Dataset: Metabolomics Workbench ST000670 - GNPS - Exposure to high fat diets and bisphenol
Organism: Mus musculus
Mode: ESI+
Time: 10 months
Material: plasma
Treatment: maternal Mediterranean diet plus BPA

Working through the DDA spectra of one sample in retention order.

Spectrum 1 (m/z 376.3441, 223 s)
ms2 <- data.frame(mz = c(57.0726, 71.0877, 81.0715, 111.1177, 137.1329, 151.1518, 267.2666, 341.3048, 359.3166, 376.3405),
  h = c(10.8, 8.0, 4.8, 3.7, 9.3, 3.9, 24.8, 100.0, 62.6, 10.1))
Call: Ion C21H46NO4+, likely [M+NH4]+ of C21H42O4; structure open. Class: Glycerolipids.
Fragment ions: 376.3405 C21H46NO4+ precursor | 359.3166 C21H43O4+ (NH3 lost) | 341.3048 C21H41O3+ (H2O + NH3 lost) | 137.1329 C10H17+

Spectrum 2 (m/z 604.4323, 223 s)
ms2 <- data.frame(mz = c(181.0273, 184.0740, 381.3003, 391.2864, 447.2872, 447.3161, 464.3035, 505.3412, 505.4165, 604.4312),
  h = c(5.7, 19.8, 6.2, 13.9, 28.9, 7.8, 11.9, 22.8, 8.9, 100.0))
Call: lysophosphatidylcholine; LPC 24:2; C32H62NO7P; [M+H]+.
Fragment ions: 604.4312 C32H63NO7P+ precursor | 505.3412 C30H50O4P+ (C2H13NO3 lost) | 447.2872 C23H44O6P+ (C9H19NO lost) | 381.3003 C23H41O4+ | 184.0740 C5H15NO4P+

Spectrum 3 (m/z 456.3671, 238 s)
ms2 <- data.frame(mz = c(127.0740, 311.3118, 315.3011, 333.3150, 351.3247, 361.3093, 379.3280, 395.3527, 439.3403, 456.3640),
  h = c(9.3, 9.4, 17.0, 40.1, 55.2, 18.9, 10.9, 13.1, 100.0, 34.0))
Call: Ion C26H50NO5+, likely [M+NH4]+ of C26H46O5; structure open.
Fragment ions: 456.3640 C26H50NO5+ precursor | 439.3403 C26H47O5+ (NH3 lost) | 395.3527 C25H47O3+ (CH3NO2 lost) | 361.3093 C24H41O2+ (C2H9NO3 lost) | 351.3247 C23H43O2+ (C3H7NO3 lost) | 333.3150 C23H41O+ (C3H9NO4 lost)
Candidates for C26H46O5 [M+NH4]+, with the chance of each: 0.46 CCCCCCCCCCCCCCCCCC=C1CC(CO)(COC(C)=O)OC1=O | 0.54 other

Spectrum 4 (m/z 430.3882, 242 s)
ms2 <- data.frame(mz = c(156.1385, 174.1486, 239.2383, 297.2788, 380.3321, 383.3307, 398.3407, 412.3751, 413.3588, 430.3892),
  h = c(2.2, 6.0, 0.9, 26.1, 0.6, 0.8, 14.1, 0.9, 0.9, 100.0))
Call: Ion formula C25H52NO4+; adduct and structure open. Class: Fatty Acyls. Possibly formed in the source.
Fragment ions: 430.3892 C25H52NO4+ precursor | 297.2788 C19H37O2+ (C6H15NO2 lost) | 174.1486 C9H20NO2+ | 156.1385 C9H18NO+

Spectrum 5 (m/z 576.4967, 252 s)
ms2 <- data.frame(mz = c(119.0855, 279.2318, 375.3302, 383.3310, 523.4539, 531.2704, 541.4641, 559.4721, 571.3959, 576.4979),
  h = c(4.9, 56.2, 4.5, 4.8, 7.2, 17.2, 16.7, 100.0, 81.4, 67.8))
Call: Ion C36H66NO4+, likely [M+NH4]+ of C36H62O4; structure open.
Fragment ions: 576.4979 C36H66NO4+ precursor | 559.4721 C36H63O4+ (NH3 lost) | 541.4641 C36H61O3+ (H2O + NH3 lost) | 523.4539 C36H59O2+ (2 H2O + NH3 lost) | 279.2318 C18H31O2+ | 119.0855 C9H11+

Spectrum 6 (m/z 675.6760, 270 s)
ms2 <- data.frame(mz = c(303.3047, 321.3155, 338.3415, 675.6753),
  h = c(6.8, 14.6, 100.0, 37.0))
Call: Ion formula C44H87N2O2+; adduct and structure open. Class: Fatty Acyls.
Fragment ions: 675.6753 C44H87N2O2+ precursor | 338.3415 C22H44NO+ | 321.3155 C22H41O+ | 303.3047 C22H39+

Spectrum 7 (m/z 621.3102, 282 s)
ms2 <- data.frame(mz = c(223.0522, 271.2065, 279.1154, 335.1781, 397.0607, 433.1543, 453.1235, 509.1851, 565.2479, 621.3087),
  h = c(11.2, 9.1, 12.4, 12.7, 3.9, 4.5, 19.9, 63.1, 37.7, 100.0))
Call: Ion C33H51O7P2+, likely [M+H]+ of C33H50O7P2; structure open. Class: Benzene and substituted derivatives.
Fragment ions: 621.3087 C33H51O7P2+ precursor | 565.2479 C29H43O7P2+ (C4H8 lost) | 509.1851 C25H35O7P2+ (C8H16 lost) | 453.1235 C21H27O7P2+ (C12H24 lost) | 433.1543 C19H31O7P2+ (C14H20 lost) | 397.0607 C17H19O7P2+ | 271.2065 C19H27O+ | 223.0522 C11H12O3P+
Candidates for C33H50O7P2 [M+H]+, with the chance of each: 0.30 CC(C)(C)c1ccc(OP2OCC3(CO2)COP(=O)(Oc2ccc(C(C)(C)C)cc2C(C)(C)C)OC3)c(C(C)(C)C)c1 | 0.04 CC(C)(C)c1ccc(OP2(=O)OCC3(CO2)COP(=O)(c2ccc(C(C)(C)C)cc2C(C)(C)C)OC3)c(C(C)(C)C)c1 (in silico) | 0.66 other

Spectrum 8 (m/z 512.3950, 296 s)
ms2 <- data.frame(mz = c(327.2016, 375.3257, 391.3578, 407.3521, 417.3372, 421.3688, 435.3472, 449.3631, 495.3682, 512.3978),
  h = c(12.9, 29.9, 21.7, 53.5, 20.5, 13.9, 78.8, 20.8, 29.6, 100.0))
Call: Ion C29H54NO6+, likely [M+NH4]+ of C29H50O6; structure open.
Fragment ions: 512.3978 C29H54NO6+ precursor | 495.3682 C29H51O6+ (NH3 lost) | 449.3631 C28H49O4+ (CH5NO2 lost) | 435.3472 C27H47O4+ (C2H7NO2 lost) | 421.3688 C27H49O3+ (C2H5NO3 lost) | 417.3372 C27H45O3+ (C2H9NO3 lost) | 407.3521 C26H47O3+ (C3H7NO3 lost) | 391.3578 C26H47O2+ (C3H7NO4 lost) | 375.3257 C25H43O2+ (C4H11NO4 lost)

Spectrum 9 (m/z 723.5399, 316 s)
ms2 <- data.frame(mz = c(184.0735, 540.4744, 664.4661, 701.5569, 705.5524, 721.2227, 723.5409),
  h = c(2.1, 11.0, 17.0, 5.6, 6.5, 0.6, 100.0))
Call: [M+Na]+ of SM 34:2;O2, C39H77N2O6P.
Fragment ions: 723.5409 C39H77N2NaO6P+ precursor | 664.4661 C36H68NNaO6P+ (C3H9N lost)

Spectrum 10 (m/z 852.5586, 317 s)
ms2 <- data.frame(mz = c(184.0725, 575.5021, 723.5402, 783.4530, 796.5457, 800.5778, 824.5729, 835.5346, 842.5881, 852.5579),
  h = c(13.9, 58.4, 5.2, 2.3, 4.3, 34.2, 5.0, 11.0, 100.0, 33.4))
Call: Fragments are those of a phosphatidylinositol. Mass fits PI 34:2, C43H79O13P, as [M+NH4]+.
Fragment ions: 852.5579 C43H83NO13P+ precursor | 835.5346 C43H80O13P+ (NH3 lost) | 723.5402 C42H75O9+ (CH8NO4P lost) | 575.5021 C37H67O4+

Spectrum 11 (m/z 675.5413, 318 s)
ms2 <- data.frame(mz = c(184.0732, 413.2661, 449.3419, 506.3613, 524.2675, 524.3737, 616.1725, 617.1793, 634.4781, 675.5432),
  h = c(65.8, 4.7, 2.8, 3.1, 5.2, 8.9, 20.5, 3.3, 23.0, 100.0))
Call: Level 3: SM 32:1;O2 | C37H75N2O6P | [M+H]+.
Fragment ions: 675.5432 C37H76N2O6P+ precursor | 506.3613 C26H53NO6P+ (C11H23N lost) | 449.3419 C24H50O5P+ | 184.0732 C5H15NO4P+

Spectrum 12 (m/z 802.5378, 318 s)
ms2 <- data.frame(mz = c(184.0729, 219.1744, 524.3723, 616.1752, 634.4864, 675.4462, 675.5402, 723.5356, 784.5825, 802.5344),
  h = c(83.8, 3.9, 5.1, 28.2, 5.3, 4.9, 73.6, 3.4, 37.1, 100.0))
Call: Lipid: PC 38:8 (C46H76NO8P, [M+H]+).
Fragment ions: 802.5344 C46H77NO8P+ precursor | 634.4864 C41H64NO4+ (C5H13O4P lost) | 219.1744 C15H23O+ | 184.0729 C5H15NO4P+

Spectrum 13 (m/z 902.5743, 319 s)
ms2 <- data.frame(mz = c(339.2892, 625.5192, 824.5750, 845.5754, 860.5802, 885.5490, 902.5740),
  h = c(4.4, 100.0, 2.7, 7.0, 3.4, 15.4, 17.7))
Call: Level 3: PI 38:5 | C47H81O13P | [M+NH4]+.
Fragment ions: 902.5740 C47H85NO13P+ precursor | 885.5490 C47H82O13P+ (NH3 lost) | 339.2892 C21H39O3+

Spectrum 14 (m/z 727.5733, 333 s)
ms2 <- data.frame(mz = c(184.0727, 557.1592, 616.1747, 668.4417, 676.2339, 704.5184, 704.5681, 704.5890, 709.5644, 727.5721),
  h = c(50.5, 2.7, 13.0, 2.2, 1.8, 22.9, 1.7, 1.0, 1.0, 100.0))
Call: [M+H]+ of SM 36:3;O2, C41H79N2O6P (rule-based lipid annotation).
Fragment ions: 727.5721 C41H80N2O6P+ precursor | 184.0727 C5H15NO4P+

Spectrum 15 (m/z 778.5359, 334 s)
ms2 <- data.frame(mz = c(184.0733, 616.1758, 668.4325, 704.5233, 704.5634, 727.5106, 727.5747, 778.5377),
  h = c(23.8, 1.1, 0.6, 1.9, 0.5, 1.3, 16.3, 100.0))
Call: Level 3: PC 36:6 | C44H76NO8P | [M+H]+. Sum composition; the individual chains are not resolved.
Fragment ions: 778.5377 C44H77NO8P+ precursor | 184.0733 C5H15NO4P+

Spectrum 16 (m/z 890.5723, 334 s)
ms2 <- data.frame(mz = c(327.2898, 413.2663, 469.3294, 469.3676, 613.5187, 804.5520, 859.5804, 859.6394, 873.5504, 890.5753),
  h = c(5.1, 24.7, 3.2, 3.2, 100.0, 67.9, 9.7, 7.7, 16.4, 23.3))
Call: Ion formula C46H85NO13P+; adduct and structure open. Class: Glycerophospholipids.
Fragment ions: 890.5753 C46H85NO13P+ precursor | 873.5504 C46H82O13P+ (NH3 lost) | 613.5187 C40H69O4+ | 327.2898 C20H39O3+

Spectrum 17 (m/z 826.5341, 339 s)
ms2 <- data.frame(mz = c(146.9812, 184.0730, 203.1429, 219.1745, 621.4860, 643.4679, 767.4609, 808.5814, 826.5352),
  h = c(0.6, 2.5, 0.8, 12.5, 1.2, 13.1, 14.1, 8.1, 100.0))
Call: Ion C46H78NNaO8P+, likely [M+Na]+ of C46H78NO8P; structure open. Class: Glycerophospholipids.
Fragment ions: 826.5352 C46H78NNaO8P+ precursor | 767.4609 C43H69NaO8P+ (C3H9N lost) | 219.1745 C15H23O+ | 203.1429 C14H19O+ | 146.9812 C2H5NaO4P+

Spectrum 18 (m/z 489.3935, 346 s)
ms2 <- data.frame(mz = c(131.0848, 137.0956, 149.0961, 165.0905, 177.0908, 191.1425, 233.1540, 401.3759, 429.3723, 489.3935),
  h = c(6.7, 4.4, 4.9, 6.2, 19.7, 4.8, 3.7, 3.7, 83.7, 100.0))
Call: Ion formula C31H53O4+; adduct and structure open.
Fragment ions: 489.3935 C31H53O4+ precursor | 429.3723 C29H49O2+ (C2H4O2 lost) | 401.3759 C28H49O+ (C3H4O3 lost) | 233.1540 C15H21O2+ | 191.1425 C13H19O+ | 177.0908 C11H13O2+ | 165.0905 C10H13O2+ | 149.0961 C10H13O+ | 137.0956 C9H13O+ | 131.0848 C10H11+

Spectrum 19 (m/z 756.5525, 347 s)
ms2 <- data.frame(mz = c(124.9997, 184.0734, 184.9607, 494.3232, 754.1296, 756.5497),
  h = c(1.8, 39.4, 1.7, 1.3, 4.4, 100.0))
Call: Level 3: PC 34:3 | C42H78NO8P | [M+H]+.
Fragment ions: 756.5497 C42H79NO8P+ precursor | 184.0734 C5H15NO4P+ | 124.9997 C2H6O4P+

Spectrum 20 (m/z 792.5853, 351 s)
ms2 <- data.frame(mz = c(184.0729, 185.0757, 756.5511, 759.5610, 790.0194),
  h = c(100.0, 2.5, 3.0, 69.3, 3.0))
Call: Level 3: PC O-38:6 | C46H82NO7P | [M+H]+.
Fragment ions: 759.5610 C45H78NO6P+• | 184.0729 C5H15NO4P+

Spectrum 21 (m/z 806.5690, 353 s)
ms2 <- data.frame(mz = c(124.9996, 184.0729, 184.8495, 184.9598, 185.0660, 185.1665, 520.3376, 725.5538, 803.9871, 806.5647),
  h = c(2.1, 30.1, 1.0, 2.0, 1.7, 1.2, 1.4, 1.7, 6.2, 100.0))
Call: Lipid: PC 38:6 (C46H80NO8P, [M+H]+).
Fragment ions: 806.5647 C46H81NO8P+ precursor | 520.3376 C26H51NO7P+ | 184.0729 C5H15NO4P+ | 124.9996 C2H6O4P+

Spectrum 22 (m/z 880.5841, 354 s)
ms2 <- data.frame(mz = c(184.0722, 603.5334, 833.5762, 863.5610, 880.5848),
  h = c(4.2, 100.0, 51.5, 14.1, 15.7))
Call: Ion formula C45H87NO13P+; adduct and structure open. Class: Glycerophospholipids.
Fragment ions: 880.5848 C45H87NO13P+ precursor | 863.5610 C45H84O13P+ (NH3 lost) | 833.5762 C44H84NO11P+• | 603.5334 C39H71O4+ | 184.0722 C5H15NO4P+

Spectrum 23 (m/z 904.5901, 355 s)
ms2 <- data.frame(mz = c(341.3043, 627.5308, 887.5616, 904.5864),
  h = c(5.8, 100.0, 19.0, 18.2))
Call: Lipid: PI 38:4 (C47H83O13P, [M+NH4]+). Sum composition; the individual chains are not resolved.
Fragment ions: 904.5864 C47H87NO13P+ precursor | 887.5616 C47H84O13P+ (NH3 lost) | 341.3043 C21H41O3+

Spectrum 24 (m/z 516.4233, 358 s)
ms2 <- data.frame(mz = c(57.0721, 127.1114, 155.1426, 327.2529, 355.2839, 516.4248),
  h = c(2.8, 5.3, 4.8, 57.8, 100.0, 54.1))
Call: Ion C29H58NO6+, likely [M+NH4]+ of C29H54O6; structure open. Class: Glycerolipids.
Fragment ions: 516.4248 C29H58NO6+ precursor | 355.2839 C21H39O4+ (C8H19NO2 lost) | 327.2529 C19H35O4+ (C10H23NO2 lost) | 155.1426 C10H19O+ | 127.1114 C8H15O+

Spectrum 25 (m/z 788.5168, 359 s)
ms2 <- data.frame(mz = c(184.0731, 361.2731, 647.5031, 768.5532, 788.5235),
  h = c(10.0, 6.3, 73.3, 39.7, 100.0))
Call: Ion formula C45H75NO8P+; adduct and structure open. Class: Glycerophospholipids.
Fragment ions: 788.5235 C45H75NO8P+ precursor | 647.5031 C43H67O4+ (C2H8NO4P lost) | 361.2731 C23H37O3+ | 184.0731 C5H15NO4P+

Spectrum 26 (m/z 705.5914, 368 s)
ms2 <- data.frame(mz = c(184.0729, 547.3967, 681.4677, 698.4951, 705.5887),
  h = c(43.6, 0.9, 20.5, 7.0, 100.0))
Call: Level 3: SM 34:0;O2 | C39H81N2O6P | [M+H]+.
Fragment ions: 705.5887 C39H82N2O6P+ precursor | 184.0729 C5H15NO4P+

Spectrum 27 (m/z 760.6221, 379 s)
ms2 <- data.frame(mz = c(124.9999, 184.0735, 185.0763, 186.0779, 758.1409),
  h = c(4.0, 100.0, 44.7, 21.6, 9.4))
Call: [M+H]+ of PC O-35:1, C43H86NO7P (rule-based lipid annotation).
Fragment ions: 184.0735 C5H15NO4P+

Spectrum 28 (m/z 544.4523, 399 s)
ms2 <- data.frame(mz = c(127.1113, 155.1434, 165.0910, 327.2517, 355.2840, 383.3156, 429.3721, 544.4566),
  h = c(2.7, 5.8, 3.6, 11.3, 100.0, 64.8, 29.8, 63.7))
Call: Ion C31H62NO6+, likely [M+NH4]+ of C31H58O6; structure open. Class: Glycerolipids.
Fragment ions: 544.4566 C31H62NO6+ precursor | 429.3721 C29H49O2+ (C2H13NO4 lost) | 383.3156 C23H43O4+ (C8H19NO2 lost) | 355.2840 C21H39O4+ (C10H23NO2 lost) | 327.2517 C19H35O4+ | 155.1434 C10H19O+

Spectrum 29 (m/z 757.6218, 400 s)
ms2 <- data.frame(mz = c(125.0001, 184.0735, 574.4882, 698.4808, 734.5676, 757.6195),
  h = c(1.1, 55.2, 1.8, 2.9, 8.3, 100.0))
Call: Level 3: SM 38:2;O2 | C43H85N2O6P | [M+H]+.
Fragment ions: 757.6195 C43H86N2O6P+ precursor | 184.0735 C5H15NO4P+

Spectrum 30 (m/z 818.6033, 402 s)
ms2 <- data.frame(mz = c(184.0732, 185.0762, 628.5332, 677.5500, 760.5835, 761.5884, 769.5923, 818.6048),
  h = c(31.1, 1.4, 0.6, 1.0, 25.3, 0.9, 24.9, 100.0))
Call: Level 3: PC O-40:7 | C48H84NO7P | [M+H]+.
Fragment ions: 818.6048 C48H85NO7P+ precursor | 184.0732 C5H15NO4P+
